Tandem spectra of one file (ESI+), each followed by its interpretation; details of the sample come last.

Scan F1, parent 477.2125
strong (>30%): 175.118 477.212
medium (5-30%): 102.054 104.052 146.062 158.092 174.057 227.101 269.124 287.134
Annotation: Ion C18H33N6O7S+, likely [M+H]+ of C18H32N6O7S; structure open. Class: Polypeptides. tR 0.8 min.
Peaks:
- 102.054 C4H8NO2+
- 104.052 C4H10NS+
- 146.062 C6H12NOS+
- 158.092 C6H12N3O2+
- 174.057 C7H12NO2S+
- 175.118 C6H15N4O2+
- 227.101 C10H15N2O4+
- 269.124 C11H17N4O4+
- 287.134 C11H19N4O5+
- 477.212 C18H33N6O7S+ (precursor)
Ranked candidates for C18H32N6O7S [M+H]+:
- CSCCC(NC(C)=O)C(=O)NC(CCC(=O)O)C(=O)NC(CCCNC(=N)N)C(=O)O (in silico) (19%)
- other (81%)

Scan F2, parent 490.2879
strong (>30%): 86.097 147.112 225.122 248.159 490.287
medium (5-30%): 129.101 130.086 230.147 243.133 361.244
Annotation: Ion C21H40N5O8+, likely [M+H]+ of C21H39N5O8; structure open. Class: Polypeptides. tR 0.9 min.
Peaks:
- 130.086 C6H12NO2+
- 147.112 C6H15N2O2+
- 225.122 C11H17N2O3+
- 243.133 C11H19N2O4+
- 248.159 C10H22N3O4+
- 490.287 C21H40N5O8+ (precursor)

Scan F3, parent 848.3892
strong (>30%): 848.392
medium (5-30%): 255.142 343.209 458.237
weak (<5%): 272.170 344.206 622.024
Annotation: Not annotated. tR 1.8 min.

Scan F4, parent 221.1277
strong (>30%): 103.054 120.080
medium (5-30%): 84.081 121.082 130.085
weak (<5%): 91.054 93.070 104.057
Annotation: Ion C12H17N2O2+, likely [M+H]+ of C12H16N2O2; structure open. Class: Carboxylic acids and derivatives. tR 2.1 min.
Peaks:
- 84.081 C5H10N+
- 93.070 C7H9+
- 103.054 C8H7+
- 130.085 C6H12NO2+ loss of C6H5N

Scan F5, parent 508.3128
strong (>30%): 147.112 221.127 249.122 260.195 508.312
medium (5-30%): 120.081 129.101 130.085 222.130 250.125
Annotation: Ion C25H42N5O6+, likely [M+H]+ of C25H41N5O6; structure open. Class: Polypeptides. tR 2.8 min.
Peaks:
- 130.085 C6H12NO2+
- 147.112 C6H15N2O2+
- 221.127 C12H17N2O2+
- 249.122 C13H17N2O3+
- 260.195 C12H26N3O3+
- 508.312 C25H42N5O6+ (precursor)
Ranked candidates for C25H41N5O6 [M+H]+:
- CC(C)CC(NC(=O)C(Cc1ccccc1)NC(=O)C(N)C(C)O)C(=O)NC(CCCCN)C(=O)O (in silico) (8%)
- CCC(C)C(NC(=O)C(Cc1ccccc1)NC(=O)C(N)C(C)O)C(=O)NC(CCCCN)C(=O)O (in silico) (5%)
- other (87%)

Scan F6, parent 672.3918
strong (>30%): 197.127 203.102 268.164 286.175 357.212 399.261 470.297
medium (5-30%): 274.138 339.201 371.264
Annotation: Ion C30H54N7O10+, likely [M+H]+ of C30H53N7O10; structure open. Class: Polypeptides. tR 3.4 min.
Peaks:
- 197.127 C10H17N2O2+
- 268.164 C13H22N3O3+
- 357.212 C16H29N4O5+
- 371.264 C18H35N4O4+
- 399.261 C24H35N2O3+
- 470.297 C27H40N3O4+

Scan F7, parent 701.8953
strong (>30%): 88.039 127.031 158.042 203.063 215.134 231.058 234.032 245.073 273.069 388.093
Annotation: Not annotated. tR 3.8 min.

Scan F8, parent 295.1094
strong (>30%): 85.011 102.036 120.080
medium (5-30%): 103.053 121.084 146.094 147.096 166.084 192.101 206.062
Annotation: Ion C14H19N2O3S+, likely [M+H]+ of C14H18N2O3S; structure open. Class: Carboxylic acids and derivatives. tR 3.9 min.
Peaks:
- 85.011 C4H5S+
- 102.036 C4H8NS+
- 103.053 C8H7+
- 192.101 C11H14NO2+
- 206.062 C11H12NOS+ loss of C3H7NO2
Ranked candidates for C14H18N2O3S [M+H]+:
- CC1NC(C(=O)NC(Cc2ccccc2)C(=O)O)CS1 (20%)
- other (80%)

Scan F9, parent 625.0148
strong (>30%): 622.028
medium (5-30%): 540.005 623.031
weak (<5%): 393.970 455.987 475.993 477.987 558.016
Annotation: Unknown. tR 3.9 min.

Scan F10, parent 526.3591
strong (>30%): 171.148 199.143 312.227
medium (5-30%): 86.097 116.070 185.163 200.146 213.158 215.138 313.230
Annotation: Ion C26H48N5O6+, likely [M+H]+ of C26H47N5O6; structure open. tR 4.0 min.
Peaks:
- 86.097 C5H12N+
- 116.070 C5H10NO2+
- 171.148 C9H19N2O+
- 185.163 C10H21N2O+
- 199.143 C10H19N2O2+
- 213.158 C11H21N2O2+
- 215.138 C10H19N2O3+
- 312.227 C16H30N3O3+
Ranked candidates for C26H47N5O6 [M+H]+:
- CC(C)CC(NC(=O)C(NC(=O)C(N)C(C)C)C(C)C)C(=O)NC(C(=O)N1CCCC1C(=O)O)C(C)C (in silico) (11%)
- CCC(C)C(NC(=O)C(NC(=O)C(N)C(C)C)C(C)C)C(=O)NC(C(=O)N1CCCC1C(=O)O)C(C)C (in silico) (5%)
- other (84%)

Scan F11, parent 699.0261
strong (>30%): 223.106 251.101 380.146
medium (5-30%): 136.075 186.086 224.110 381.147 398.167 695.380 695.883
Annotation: Unknown. tR 4.1 min.

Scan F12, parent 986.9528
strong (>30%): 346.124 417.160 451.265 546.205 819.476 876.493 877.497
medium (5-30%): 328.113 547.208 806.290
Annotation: No annotation. tR 4.4 min.

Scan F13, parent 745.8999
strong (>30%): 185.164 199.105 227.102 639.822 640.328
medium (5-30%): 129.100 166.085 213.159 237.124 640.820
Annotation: No annotation. tR 4.5 min.

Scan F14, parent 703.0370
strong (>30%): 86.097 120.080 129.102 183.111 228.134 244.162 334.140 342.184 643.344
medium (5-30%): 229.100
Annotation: Formula C19H21BrF2N8O14 ([M+H]+), rings plus double bonds: 12. No structure assigned. tR 4.8 min.
Peaks:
- 86.097 C5H12N+
- 183.111 C9H15N2O2+

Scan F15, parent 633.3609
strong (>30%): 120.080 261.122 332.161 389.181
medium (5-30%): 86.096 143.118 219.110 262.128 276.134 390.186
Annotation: Ion C31H49N6O8+, likely [M+H]+ of C31H48N6O8; structure open. Class: Polypeptides. tR 5.0 min.
Peaks:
- 86.096 C5H12N+
- 261.122 C14H17N2O3+
- 276.134 C14H18N3O3+

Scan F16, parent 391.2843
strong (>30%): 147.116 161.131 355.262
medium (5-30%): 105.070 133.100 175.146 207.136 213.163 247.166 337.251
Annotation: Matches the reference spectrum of cholic acid. Formula C24H40O5, ion [M+H-H2O]+, structure C1CC2(C)C(CC1O)CC(O)C1C2CC(O)C2(C)C(C(C)CCC(=O)O)CCC12. (Lipids and lipid-like molecules / Steroids and steroid derivatives). tR 5.3 min.
Peaks:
- 133.100 C10H13+
- 147.116 C11H15+
- 161.131 C12H17+
- 213.163 C16H21+
- 337.251 C24H33O+ loss of 3 H2O
- 355.262 C24H35O2+ loss of 2 H2O

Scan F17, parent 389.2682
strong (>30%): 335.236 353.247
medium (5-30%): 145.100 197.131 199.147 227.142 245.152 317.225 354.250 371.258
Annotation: Composition C24H37O4+; not identified further. Class: Steroids and steroid derivatives. tR 5.4 min.
Peaks:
- 145.100 C11H13+
- 197.131 C15H17+
- 199.147 C15H19+
- 227.142 C16H19O+
- 245.152 C16H21O2+
- 317.225 C24H29+ loss of H8O4
- 335.236 C24H31O+ loss of 3 H2O
- 353.247 C24H33O2+ loss of 2 H2O
- 371.258 C24H35O3+ loss of H2O

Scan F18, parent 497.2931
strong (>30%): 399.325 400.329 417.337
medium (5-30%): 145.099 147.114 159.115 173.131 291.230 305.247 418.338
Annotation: CARP toxin, C27H48O8S, [M+H-2H2O]+, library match (level 2). SMILES CC(CCCC(CO)COS(=O)(=O)O)C1CCC2C3C(O)CC4CC(O)CCC4(C)C3CC(O)C12C. Compound class: Lipids and lipid-like molecules / Steroids and steroid derivatives. tR 5.4 min.
Peaks:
- 173.131 C13H17+
- 291.230 C19H31O2+
- 305.247 C20H33O2+
- 399.325 C27H43O2+ loss of H2O4S

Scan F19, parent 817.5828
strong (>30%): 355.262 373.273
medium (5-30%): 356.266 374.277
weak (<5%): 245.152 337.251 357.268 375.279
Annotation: Composition C48H81O10+; not identified further. Class: Steroids and steroid derivatives. tR 5.7 min.
Peaks:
- 355.262 C24H35O2+
- 373.273 C24H37O3+
Ranked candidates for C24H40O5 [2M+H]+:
- cholic acid, CC(CCC(=O)O)C1CCC2C3C(O)CC4CC(O)CCC4(C)C3CC(O)C12C (30%)
- other (70%)

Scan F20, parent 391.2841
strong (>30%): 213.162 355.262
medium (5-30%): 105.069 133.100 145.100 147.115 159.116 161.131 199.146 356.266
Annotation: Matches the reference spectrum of cholic acid. Formula C24H40O5, ion [M+H-H2O]+, structure CC(CCC(=O)O)C1CCC2C3C(O)CC4CC(O)CCC4(C)C3CC(O)C12C. Compound class: Lipids and lipid-like molecules / Steroids and steroid derivatives. tR 5.7 min.
Peaks:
- 105.069 C8H9+
- 133.100 C10H13+
- 145.100 C11H13+
- 147.115 C11H15+
- 159.116 C12H15+
- 161.131 C12H17+
- 199.146 C15H19+
- 213.162 C16H21+
- 355.262 C24H35O2+ loss of 2 H2O

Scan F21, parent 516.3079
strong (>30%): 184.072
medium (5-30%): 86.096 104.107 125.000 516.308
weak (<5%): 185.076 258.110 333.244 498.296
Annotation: [M+H]+ of LPC 18:4, C26H46NO7P (rule-based lipid annotation). tR 6.3 min.
Peaks:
- 86.096 C5H12N+
- 104.107 C5H14NO+
- 125.000 C2H6O4P+
- 184.072 C5H15NO4P+
- 516.308 C26H47NO7P+ (precursor)

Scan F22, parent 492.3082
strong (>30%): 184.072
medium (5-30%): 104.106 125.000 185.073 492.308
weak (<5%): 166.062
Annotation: Level 3: LPC 16:2 | C24H46NO7P | [M+H]+. tR 6.3 min.
Peaks:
- 104.106 C5H14NO+
- 125.000 C2H6O4P+
- 166.062 C5H13NO3P+
- 184.072 C5H15NO4P+
- 492.308 C24H47NO7P+ (precursor)

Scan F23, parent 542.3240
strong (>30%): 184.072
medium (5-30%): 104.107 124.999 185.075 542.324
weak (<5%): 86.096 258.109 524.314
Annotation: Level 3: LPC 20:5 | C28H48NO7P | [M+H]+. tR 6.5 min.
Peaks:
- 104.107 C5H14NO+
- 124.999 C2H6O4P+
- 184.072 C5H15NO4P+
- 542.324 C28H49NO7P+ (precursor)

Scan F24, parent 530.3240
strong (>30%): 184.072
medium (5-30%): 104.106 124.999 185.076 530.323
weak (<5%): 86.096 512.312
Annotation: LPC 19:4, C27H48NO7P, [M+H]+; lysophosphatidylcholine by its class-specific fragments. tR 6.6 min.
Peaks:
- 104.106 C5H14NO+
- 124.999 C2H6O4P+
- 184.072 C5H15NO4P+
- 530.323 C27H49NO7P+ (precursor)

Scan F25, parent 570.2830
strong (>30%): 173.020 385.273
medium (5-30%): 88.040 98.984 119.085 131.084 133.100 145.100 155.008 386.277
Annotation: Level 3: C28H44NO9P | [M+H]+ | LPS 22:6 or isomer. Class: lysophosphatidylserine. tR 6.7 min.
Peaks:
- 98.984 H4O4P+
- 119.085 C9H11+
- 131.084 C10H11+
- 133.100 C10H13+
- 145.100 C11H13+
- 173.020 C3H10O6P+
- 385.273 C25H37O3+

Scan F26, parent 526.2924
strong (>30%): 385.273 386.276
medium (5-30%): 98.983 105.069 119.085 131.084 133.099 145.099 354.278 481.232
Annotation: LPE 22:6, C27H44NO7P, [M+H]+; lysophosphatidylethanolamine by its class-specific fragments. tR 6.8 min.
Peaks:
- 98.983 H4O4P+
- 105.069 C8H9+
- 119.085 C9H11+
- 131.084 C10H11+
- 354.278 C24H36NO+
- 385.273 C25H37O3+
- 481.232 C25H38O7P+ loss of C2H7N

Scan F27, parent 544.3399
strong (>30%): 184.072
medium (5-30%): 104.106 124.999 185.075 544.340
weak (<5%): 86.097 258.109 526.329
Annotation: Lipid: LPC 20:4 (C28H50NO7P, [M+H]+). tR 6.8 min.
Peaks:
- 104.106 C5H14NO+
- 124.999 C2H6O4P+
- 184.072 C5H15NO4P+
- 544.340 C28H51NO7P+ (precursor)

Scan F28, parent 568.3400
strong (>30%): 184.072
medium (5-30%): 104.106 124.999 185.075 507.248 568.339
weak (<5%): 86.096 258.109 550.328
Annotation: lysophosphatidylcholine; LPC 22:6; C30H50NO7P; [M+H]+. tR 6.8 min.
Peaks:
- 104.106 C5H14NO+
- 124.999 C2H6O4P+
- 184.072 C5H15NO4P+
- 550.328 C30H49NO6P+ loss of H2O
- 568.339 C30H51NO7P+ (precursor)

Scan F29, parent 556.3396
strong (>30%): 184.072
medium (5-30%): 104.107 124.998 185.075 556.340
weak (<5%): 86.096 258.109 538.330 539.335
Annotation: lysophosphatidylcholine; LPC 21:5; C29H50NO7P; [M+H]+. tR 6.9 min.
Peaks:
- 86.096 C5H12N+
- 104.107 C5H14NO+
- 124.998 C2H6O4P+
- 184.072 C5H15NO4P+
- 556.340 C29H51NO7P+ (precursor)

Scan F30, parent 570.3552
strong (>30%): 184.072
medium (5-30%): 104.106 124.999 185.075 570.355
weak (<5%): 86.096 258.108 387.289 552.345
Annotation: Level 3: LPC 22:5 | C30H52NO7P | [M+H]+. tR 7.0 min.
Peaks:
- 86.096 C5H12N+
- 104.106 C5H14NO+
- 124.999 C2H6O4P+
- 184.072 C5H15NO4P+
- 570.355 C30H53NO7P+ (precursor)

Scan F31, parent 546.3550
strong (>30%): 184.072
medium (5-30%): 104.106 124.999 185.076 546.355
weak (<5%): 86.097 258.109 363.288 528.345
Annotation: LPC 20:3, C28H52NO7P, [M+H]+; lysophosphatidylcholine by its class-specific fragments. Double-bond position and branching are not determined. tR 7.1 min.
Peaks:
- 86.097 C5H12N+
- 104.106 C5H14NO+
- 124.999 C2H6O4P+
- 184.072 C5H15NO4P+
- 546.355 C28H53NO7P+ (precursor)

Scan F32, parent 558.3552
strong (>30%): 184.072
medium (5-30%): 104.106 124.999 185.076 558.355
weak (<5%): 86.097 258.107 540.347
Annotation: Lipid: LPC 21:4 (C29H52NO7P, [M+H]+). tR 7.1 min.
Peaks:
- 104.106 C5H14NO+
- 124.999 C2H6O4P+
- 184.072 C5H15NO4P+
- 558.355 C29H53NO7P+ (precursor)

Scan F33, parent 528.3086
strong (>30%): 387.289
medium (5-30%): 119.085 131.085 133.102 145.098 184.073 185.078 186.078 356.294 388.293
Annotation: Composition C27H47NO7P+; not identified further. Class: Glycerophospholipids. tR 7.1 min.
Peaks:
- 119.085 C9H11+
- 131.085 C10H11+
- 184.073 C5H15NO4P+
- 356.294 C24H38NO+
- 387.289 C25H39O3+

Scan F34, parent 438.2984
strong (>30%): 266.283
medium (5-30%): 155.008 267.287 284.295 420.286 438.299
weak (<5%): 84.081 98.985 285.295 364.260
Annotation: Lipid LPE O-16:1 (C21H44NO6P, [M+H]+), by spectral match. Compound class: ether lysophosphatidylethanolamine. tR 7.1 min.
Peaks:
- 266.283 C18H36N+
- 364.260 C18H39NO4P+ loss of C3H6O2
- 420.286 C21H43NO5P+ loss of H2O
- 438.299 C21H45NO6P+ (precursor)

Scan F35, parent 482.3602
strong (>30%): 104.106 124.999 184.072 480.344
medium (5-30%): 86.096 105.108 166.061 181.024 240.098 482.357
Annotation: [M+H]+ of C24H52NO6P. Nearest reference: LPC O-16:0; the fit is partial. Compound class: ether lysophosphatidylcholine. tR 7.2 min.
Peaks:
- 86.096 C5H12N+
- 104.106 C5H14NO+
- 124.999 C2H6O4P+
- 166.061 C5H13NO3P+
- 184.072 C5H15NO4P+
- 482.357 C24H53NO6P+ (precursor)

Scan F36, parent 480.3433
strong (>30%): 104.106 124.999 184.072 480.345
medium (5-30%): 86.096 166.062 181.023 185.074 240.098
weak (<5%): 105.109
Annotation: Composition C24H51NO6P+; not identified further. Class: Glycerophospholipids. tR 7.2 min.
Peaks:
- 86.096 C5H12N+
- 104.106 C5H14NO+
- 124.999 C2H6O4P+
- 166.062 C5H13NO3P+
- 184.072 C5H15NO4P+
- 240.098 C8H19NO5P+
- 480.345 C24H51NO6P+ (precursor)

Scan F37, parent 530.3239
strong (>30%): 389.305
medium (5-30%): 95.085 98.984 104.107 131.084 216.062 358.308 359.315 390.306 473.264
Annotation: Lipid: LPE 22:4 (C27H48NO7P, [M+H]+). The chain is known only by its carbons and double bonds. tR 7.2 min.
Peaks:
- 95.085 C7H11+
- 98.984 H4O4P+
- 131.084 C10H11+
- 216.062 C5H15NO6P+
- 358.308 C24H40NO+
- 389.305 C25H41O3+
- 473.264 C24H42O7P+ loss of C3H7N

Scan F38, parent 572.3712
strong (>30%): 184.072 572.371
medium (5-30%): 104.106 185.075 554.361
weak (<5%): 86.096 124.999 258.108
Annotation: Level 3: LPC 22:4 | C30H54NO7P | [M+H]+. tR 7.3 min.
Peaks:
- 104.106 C5H14NO+
- 124.999 C2H6O4P+
- 184.072 C5H15NO4P+
- 572.371 C30H55NO7P+ (precursor)

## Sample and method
Source given for the study: food metagenome
MS platform: maXis
Extract: ethanol-water
Material: food
Method: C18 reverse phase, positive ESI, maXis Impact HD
Data set: GFOP - Food - Plate1-26;28
